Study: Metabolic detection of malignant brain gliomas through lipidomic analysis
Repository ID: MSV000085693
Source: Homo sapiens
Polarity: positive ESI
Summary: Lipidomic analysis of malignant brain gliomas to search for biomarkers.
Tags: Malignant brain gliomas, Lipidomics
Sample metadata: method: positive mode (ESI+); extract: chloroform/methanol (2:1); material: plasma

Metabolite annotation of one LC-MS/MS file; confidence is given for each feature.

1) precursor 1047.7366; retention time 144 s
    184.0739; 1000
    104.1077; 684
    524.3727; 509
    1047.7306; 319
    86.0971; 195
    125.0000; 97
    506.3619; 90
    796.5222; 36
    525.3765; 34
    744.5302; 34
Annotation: The ion is C52H109N2O14P2+. Class: Glycerophospholipids.
Peak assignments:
86.0971 C5H12N+
104.1077 C5H14NO+
125.0000 C2H6O4P+
184.0739 C5H15NO4P+
506.3619 C26H53NO6P+
1047.7306 precursor

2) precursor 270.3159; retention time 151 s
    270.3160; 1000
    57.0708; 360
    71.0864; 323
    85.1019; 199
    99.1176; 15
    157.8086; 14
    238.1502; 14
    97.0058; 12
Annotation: The ion is C18H40N+. Class: Organonitrogen compounds.
Peak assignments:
57.0708 C4H9+
71.0864 C5H11+
85.1019 C6H13+
99.1176 C7H15+
270.3160 precursor

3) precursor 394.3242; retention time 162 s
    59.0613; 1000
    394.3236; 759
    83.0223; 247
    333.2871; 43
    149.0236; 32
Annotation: Unassigned.
